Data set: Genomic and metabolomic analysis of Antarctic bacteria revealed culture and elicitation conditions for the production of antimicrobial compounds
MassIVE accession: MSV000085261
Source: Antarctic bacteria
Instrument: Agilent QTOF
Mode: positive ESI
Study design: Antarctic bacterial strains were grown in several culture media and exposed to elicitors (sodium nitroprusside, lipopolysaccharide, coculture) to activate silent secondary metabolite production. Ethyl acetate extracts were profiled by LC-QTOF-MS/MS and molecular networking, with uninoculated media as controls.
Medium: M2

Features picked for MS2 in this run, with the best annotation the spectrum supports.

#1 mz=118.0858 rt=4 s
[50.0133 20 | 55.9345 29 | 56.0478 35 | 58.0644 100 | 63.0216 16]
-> Peaks explained: 58.0644 C3H8N+, 56.0478 C3H6N+. Ion formula C5H12NO2+; adduct and structure open.

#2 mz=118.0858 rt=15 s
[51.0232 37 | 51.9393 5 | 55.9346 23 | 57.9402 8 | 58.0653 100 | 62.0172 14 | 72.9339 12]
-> Fragment formulas: 58.0653 C3H8N+, 51.0232 C4H3+. Ion formula C5H12NO2+; adduct and structure open. Class: Carboxylic acids and derivatives.

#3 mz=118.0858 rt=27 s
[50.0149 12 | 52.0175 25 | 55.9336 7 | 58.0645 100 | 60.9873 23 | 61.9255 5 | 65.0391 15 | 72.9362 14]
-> Peaks explained: 65.0391 C5H5+, 58.0645 C3H8N+, 52.0175 C3H2N+. Ion formula C5H12NO2+; adduct and structure open. Class: Carboxylic acids and derivatives.

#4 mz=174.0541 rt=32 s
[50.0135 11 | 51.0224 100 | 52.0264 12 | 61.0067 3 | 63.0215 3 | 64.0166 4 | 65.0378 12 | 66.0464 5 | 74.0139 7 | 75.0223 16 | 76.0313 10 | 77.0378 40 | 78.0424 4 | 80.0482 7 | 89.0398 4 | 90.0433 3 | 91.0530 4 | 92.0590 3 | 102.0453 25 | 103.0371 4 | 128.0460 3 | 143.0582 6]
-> Main product ions: 77.0378 C6H5+, 65.0378 C5H5+, 51.0224 C4H3+. Ion formula C10H8NO2+; adduct and structure open.

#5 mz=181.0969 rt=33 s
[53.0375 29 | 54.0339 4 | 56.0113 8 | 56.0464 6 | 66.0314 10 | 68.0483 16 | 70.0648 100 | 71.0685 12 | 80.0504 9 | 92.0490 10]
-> Peaks explained: 70.0648 C4H8N+, 53.0375 C4H5+. Ion formula C9H13N2O2+; adduct and structure open.

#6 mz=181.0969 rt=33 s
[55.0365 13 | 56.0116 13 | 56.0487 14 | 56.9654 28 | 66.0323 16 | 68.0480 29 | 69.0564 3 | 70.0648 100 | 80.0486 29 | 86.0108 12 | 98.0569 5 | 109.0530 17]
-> Peaks explained: 80.0486 C5H6N+, 70.0648 C4H8N+, 68.0480 C4H6N+, 66.0323 C4H4N+, 56.0487 C3H6N+, 56.0116 C2H2NO+. Ion formula C9H13N2O2+; adduct and structure open.

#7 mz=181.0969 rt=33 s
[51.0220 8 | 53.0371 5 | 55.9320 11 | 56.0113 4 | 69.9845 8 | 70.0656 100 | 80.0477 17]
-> Peaks explained: 80.0477 C5H6N+, 70.0656 C4H8N+, 53.0371 C4H5+, 51.0220 C4H3+. Ion formula C9H13N2O2+; adduct and structure open.

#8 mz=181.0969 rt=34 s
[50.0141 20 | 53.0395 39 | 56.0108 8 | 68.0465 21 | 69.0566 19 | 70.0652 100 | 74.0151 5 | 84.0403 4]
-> Fragment formulas: 70.0652 C4H8N+, 53.0395 C4H5+. Ion formula C9H13N2O2+; adduct and structure open.

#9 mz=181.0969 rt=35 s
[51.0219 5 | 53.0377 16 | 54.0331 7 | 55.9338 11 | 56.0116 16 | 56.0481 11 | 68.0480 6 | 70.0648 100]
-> Peaks explained: 70.0648 C4H8N+, 56.0481 C3H6N+, 56.0116 C2H2NO+, 53.0377 C4H5+. Ion formula C9H13N2O2+; adduct and structure open.

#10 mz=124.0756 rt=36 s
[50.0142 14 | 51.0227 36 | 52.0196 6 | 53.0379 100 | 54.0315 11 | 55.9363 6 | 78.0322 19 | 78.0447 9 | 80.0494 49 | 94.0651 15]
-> Assigned ions: 94.0651 C6H8N+, 80.0494 C5H6N+, 78.0322 C5H4N+, 53.0379 C4H5+, 52.0196 C3H2N+, 51.0227 C4H3+. Likely formula C7H9NO ([M+H]+, ion C7H10NO+). Class: Pyridines and derivatives.

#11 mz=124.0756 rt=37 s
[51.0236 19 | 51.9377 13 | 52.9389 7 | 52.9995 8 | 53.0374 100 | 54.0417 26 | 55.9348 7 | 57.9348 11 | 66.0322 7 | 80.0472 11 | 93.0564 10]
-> Fragments: 66.0322 C4H4N+, 53.0374 C4H5+, 51.0236 C4H3+. Ion formula C7H10NO+; adduct and structure open.

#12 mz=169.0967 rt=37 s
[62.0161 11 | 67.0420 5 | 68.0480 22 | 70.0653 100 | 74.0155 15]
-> Fragment formulas: 70.0653 C4H8N+, 68.0480 C4H6N+. Likely formula C8H12N2O2 ([M+H]+, ion C8H13N2O2+).

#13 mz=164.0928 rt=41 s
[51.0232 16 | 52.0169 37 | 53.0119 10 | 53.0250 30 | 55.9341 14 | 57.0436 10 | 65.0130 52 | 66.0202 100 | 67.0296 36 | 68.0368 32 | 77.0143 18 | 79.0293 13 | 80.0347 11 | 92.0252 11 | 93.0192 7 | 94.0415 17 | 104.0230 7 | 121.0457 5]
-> Assigned ions: 65.0130 C3HN2+, 52.0169 C3H2N+. Ion formula C7H10N5+; adduct and structure open.

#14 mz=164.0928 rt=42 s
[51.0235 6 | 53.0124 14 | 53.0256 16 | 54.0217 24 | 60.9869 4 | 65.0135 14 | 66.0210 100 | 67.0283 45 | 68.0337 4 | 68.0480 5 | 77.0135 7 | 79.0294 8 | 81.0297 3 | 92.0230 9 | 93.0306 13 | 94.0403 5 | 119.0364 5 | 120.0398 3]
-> Fragment formulas: 92.0230 C4H2N3+, 67.0283 C3H3N2+, 65.0135 C3HN2+, 53.0124 C2HN2+. Ion formula C7H10N5+; adduct and structure open.

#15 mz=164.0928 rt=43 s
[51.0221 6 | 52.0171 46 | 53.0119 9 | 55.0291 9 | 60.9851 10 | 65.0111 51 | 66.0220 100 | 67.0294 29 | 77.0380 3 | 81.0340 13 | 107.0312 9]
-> Assigned ions: 67.0294 C3H3N2+, 55.0291 C2H3N2+, 52.0171 C3H2N+. Likely formula C7H9N5 ([M+H]+, ion C7H10N5+).
Ranked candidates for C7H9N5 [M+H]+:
- 6-dimethylaminopurine, CN(C)c1ncnc2nc[nH]c12, p=45%
- N-ethyl-7H-purin-6-amine, CCNc1ncnc2nc[nH]c12, p=3%
- N,N-dimethylpurin-4-amine, CN(C)C12N=CN=CC1=NC=N2, p=3%
- not listed, p=49%

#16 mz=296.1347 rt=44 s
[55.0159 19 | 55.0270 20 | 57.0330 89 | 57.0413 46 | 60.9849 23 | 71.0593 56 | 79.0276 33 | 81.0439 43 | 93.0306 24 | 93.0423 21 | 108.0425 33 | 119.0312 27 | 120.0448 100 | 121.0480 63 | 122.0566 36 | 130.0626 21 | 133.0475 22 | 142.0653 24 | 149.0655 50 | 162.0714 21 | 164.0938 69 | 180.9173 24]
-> Main product ions: 120.0448 C7H6NO+, 81.0439 C4H5N2+, 71.0593 C3H7N2+, 57.0330 C3H5O+. [M+H]+ of C12H17N5O4: N6,N6-Dimethyladenosine, CN(C)c1ncnc2c1ncn2C1OC(CO)C(O)C1O.
Ranked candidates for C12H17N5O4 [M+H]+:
- N6,N6-Dimethyladenosine, CN(C)c1ncnc2c1ncn2C1OC(CO)C(O)C1O, p=94%
- not listed, p=6%

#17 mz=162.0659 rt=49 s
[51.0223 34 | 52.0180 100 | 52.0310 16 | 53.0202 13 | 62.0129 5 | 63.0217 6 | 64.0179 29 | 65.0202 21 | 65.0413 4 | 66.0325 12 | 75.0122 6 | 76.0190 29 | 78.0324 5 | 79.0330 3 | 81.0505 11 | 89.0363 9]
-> Assigned ions: 64.0179 C4H2N+, 52.0180 C3H2N+, 51.0223 C4H3+. Likely formula C8H7N3O ([M+H]+, ion C8H8N3O+).

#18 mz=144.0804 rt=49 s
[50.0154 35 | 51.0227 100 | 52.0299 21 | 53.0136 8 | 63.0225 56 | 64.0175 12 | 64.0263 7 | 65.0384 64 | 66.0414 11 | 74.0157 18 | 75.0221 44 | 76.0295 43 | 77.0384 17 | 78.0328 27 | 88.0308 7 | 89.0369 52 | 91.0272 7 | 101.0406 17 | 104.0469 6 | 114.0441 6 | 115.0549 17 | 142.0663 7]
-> Fragments: 65.0384 C5H5+, 51.0227 C4H3+. C10H9N, [M+H]+: 2-Methylquinoline or an isomer (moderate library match). c1cccc2ccc(C)nc12. Belongs to Organoheterocyclic compounds / Quinolines and derivatives.

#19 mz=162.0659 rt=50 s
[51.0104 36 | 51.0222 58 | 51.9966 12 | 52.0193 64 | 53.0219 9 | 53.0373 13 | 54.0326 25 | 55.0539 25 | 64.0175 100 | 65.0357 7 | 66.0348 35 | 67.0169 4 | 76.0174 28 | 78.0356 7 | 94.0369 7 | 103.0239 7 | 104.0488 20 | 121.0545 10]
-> Fragments: 64.0175 C4H2N+, 52.0193 C3H2N+, 51.0222 C4H3+. Likely formula C8H7N3O ([M+H]+, ion C8H8N3O+).

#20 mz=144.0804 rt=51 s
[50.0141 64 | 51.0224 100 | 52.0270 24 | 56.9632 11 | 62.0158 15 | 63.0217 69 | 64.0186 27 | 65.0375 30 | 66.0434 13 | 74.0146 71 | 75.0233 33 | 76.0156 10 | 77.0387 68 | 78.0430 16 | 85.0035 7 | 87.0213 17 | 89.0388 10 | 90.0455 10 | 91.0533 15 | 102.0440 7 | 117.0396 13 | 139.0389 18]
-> Fragment formulas: 77.0387 C6H5+, 63.0217 C5H3+, 51.0224 C4H3+. Ion formula C10H10N+; adduct and structure open. Class: Quinolines and derivatives.

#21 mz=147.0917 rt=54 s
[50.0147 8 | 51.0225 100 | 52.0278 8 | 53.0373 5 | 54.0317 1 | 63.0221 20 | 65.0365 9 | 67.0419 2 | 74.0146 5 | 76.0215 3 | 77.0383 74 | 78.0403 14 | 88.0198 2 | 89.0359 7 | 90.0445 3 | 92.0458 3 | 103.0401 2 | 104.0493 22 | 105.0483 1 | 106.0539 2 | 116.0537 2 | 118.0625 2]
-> Assigned ions: 77.0383 C6H5+, 51.0225 C4H3+. Ion formula C9H11N2+; adduct and structure open.

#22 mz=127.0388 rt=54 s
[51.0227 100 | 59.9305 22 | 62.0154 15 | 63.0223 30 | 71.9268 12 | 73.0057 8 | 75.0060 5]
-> Assigned ions: 75.0060 C2H3O3+, 63.0223 C5H3+, 51.0227 C4H3+. Ion formula C6H7O3+; adduct and structure open.

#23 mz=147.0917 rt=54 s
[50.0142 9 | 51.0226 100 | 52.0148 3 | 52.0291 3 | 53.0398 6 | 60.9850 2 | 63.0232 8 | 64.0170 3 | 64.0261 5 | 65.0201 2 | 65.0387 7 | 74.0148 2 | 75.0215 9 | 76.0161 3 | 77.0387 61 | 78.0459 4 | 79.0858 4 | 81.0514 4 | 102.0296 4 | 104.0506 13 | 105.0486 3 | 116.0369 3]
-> Fragment formulas: 104.0506 C7H6N+, 77.0387 C6H5+, 65.0387 C5H5+, 63.0232 C5H3+, 53.0398 C4H5+, 51.0226 C4H3+. Ion formula C9H11N2+; adduct and structure open.

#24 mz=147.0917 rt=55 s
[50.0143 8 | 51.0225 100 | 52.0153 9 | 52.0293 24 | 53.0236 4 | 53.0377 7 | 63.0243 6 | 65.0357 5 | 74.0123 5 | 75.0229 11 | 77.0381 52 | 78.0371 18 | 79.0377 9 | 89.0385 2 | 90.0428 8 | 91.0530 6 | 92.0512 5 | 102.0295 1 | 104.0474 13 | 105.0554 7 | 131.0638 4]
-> Assigned ions: 91.0530 C7H7+, 77.0381 C6H5+, 63.0243 C5H3+, 53.0377 C4H5+, 51.0225 C4H3+. Ion formula C9H11N2+; adduct and structure open.

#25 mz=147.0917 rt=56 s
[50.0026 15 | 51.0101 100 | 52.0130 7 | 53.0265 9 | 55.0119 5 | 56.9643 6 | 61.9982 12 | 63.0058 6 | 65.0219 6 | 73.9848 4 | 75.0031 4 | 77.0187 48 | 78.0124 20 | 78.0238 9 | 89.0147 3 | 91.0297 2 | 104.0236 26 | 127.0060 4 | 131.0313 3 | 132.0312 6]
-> Ion formula C9H11N2+; adduct and structure open. This ion alone may not settle the call.
